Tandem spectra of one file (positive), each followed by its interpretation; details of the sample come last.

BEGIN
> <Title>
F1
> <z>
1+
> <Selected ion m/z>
415.1396
415.1401 : 10.8% [C22H23O8+ precursor]
233.0449 : 3.9%
223.0609 : 8.9% [C11H11O5+ loss of C11H12O3]
209.1172 : 3.7%
208.1099 : 100.0% [C12H16O3+•]
207.1021 : 4.5% [C12H15O3+]
193.0863 : 32.1% [C11H13O3+]
179.0707 : 18.8% [C10H11O3+]
177.0915 : 5.9% [C11H13O2+]
165.0914 : 7.5% [C10H13O2+]
161.0602 : 7.7% [C10H9O2+]
151.0757 : 8.3% [C9H11O2+]
133.0651 : 11.0% [C9H9O+]
105.0701 : 4.4% [C8H9+]
END
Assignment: C22H23O8+; most likely C22H22O8 as [M+H]+. No structure assigned. Likely class: Coumarinolignans. Estimated probability 0.94. It comes off at 10.8 min.
Possible structures for C22H22O8 [M+H]+ (probability): COc1cc(C2Oc3c(OC)cc4ccc(=O)oc4c3OC2C)cc(OC)c1OC (in silico): 0.06; COc1cc(C2Oc3c(c(OC)cc4ccc(=O)oc34)OC2C)cc(OC)c1OC (in silico): 0.05; something else: 0.89

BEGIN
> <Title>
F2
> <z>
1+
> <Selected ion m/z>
315.1957
315.1960 : 31.2% [C20H27O3+ precursor]
269.1902 : 10.4% [C19H25O+ loss of CH2O2]
187.1123 : 6.8% [C13H15O+ loss of C7H12O2]
171.0814 : 3.2%
161.0964 : 4.5% [C11H13O+ loss of C9H14O2]
149.0965 : 4.2% [C10H13O+ loss of C10H14O2]
147.0808 : 100.0% [C10H11O+ loss of C10H16O2]
121.1016 : 3.3%
119.0859 : 3.5%
119.0492 : 3.8%
109.1015 : 4.1% [C8H13+]
107.0858 : 3.8%
95.0859 : 3.4%
91.0543 : 4.0% [C7H7+]
END
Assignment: C20H27O3+; most likely C20H26O3 as [M+H]+. No structure assigned. Estimated probability 0.76. It comes off at 10.7 min.
Possible structures for C20H26O3 [M+H]+ (probability): CC(C)c1ccc2c(c1)C(=O)CC1C(C)(C(=O)O)CCCC21C: 0.30; C=C(C)c1ccc2c(c1)CCC1C(C)(CCCC1(C)C(=O)O)O2: 0.04; 12-Oxograndiflorenic acid, C=C1CC23CCC4C(C)(C(=O)O)CCCC4(C)C2=CC(=O)C1C3: 0.03; something else: 0.63

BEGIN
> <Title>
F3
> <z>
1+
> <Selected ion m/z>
440.2076
440.2072 : 58.3% [C25H30NO6+ precursor]
422.1974 : 100.0% [C25H28NO5+ loss of H2O]
394.2026 : 19.3% [C24H28NO4+ loss of CH2O2]
248.0924 : 6.1% [C13H14NO4+ loss of C12H16O2]
234.0765 : 4.3% [C12H12NO4+]
220.0610 : 15.5% [C11H10NO4+]
194.0815 : 13.4% [C10H12NO3+]
159.1177 : 6.2% [C12H15+]
145.1015 : 8.1% [C11H13+]
133.1017 : 4.2% [C10H13+]
131.0862 : 4.1% [C10H11+]
119.0858 : 15.0% [C9H11+]
93.0701 : 3.9%
70.0293 : 4.1% [C3H4NO+]
END
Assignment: The ion is C25H30NO6+. Estimated probability 0.97. It comes off at 10.9 min.

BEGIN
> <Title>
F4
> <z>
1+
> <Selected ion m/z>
329.2690
297.2415 : 10.8%
279.2320 : 100.0% [C18H31O2+ loss of CH6O2]
261.2215 : 32.8% [C18H29O+ loss of CH8O3]
147.1171 : 10.0% [C11H15+ loss of C8H22O4]
135.1169 : 20.0% [C10H15+ loss of C9H22O4]
123.1172 : 18.9% [C9H15+]
121.1015 : 22.4% [C9H13+]
109.1014 : 34.5% [C8H13+]
107.0857 : 20.3% [C8H11+]
95.0857 : 67.5% [C7H11+]
93.0700 : 23.3% [C7H9+]
83.0857 : 11.3% [C6H11+]
81.0702 : 59.6% [C6H9+]
79.0545 : 15.6% [C6H7+]
END
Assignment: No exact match. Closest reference: 8-hydroxy-8-(3-octyloxiran-2-yl)octanoic acid, CCCCCCCCC1OC1C(O)CCCCCCC(=O)O ([M+H]+ 315.2530), shifted by +14.0157 (+CH2). Ion C19H37O4+, neutral C19H36O4. Reads as one more CH2 (methylated form or homolog). Treat the relationship as a lead only. It comes off at 10.7 min.

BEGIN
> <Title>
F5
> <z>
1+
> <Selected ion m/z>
319.2269
319.2270 : 73.5% [C20H31O3+ precursor]
301.2159 : 25.9% [C20H29O2+ loss of H2O]
273.2215 : 100.0% [C19H29O+ loss of CH2O2]
255.2111 : 64.2% [C19H27+ loss of CH2O2 + H2O]
199.1484 : 18.1% [C15H19+ loss of C5H12O3]
171.1171 : 13.2% [C13H15+ loss of C7H16O3]
163.1121 : 21.4% [C11H15O+ loss of C9H16O2]
151.1121 : 38.9% [C10H15O+ loss of C10H16O2]
147.1172 : 22.8% [C11H15+ loss of C9H16O3]
133.1015 : 15.1% [C10H13+ loss of C10H18O3]
123.1170 : 24.6% [C9H15+ loss of C11H16O3]
109.1015 : 27.1% [C8H13+]
107.0858 : 15.4% [C8H11+]
81.0702 : 16.0% [C6H9+]
END
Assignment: The ion is C20H31O3+. Likely class: Prenol lipids. Estimated probability 1.00. It comes off at 11.0 min.

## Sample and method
Organism: Solanum lycopersicum
Instrument: Q Exactive
Method: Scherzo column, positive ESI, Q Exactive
Extract: moist swab (50% ethanol)
Material: Surface
Project: Tomato Endophyte Positive Mode
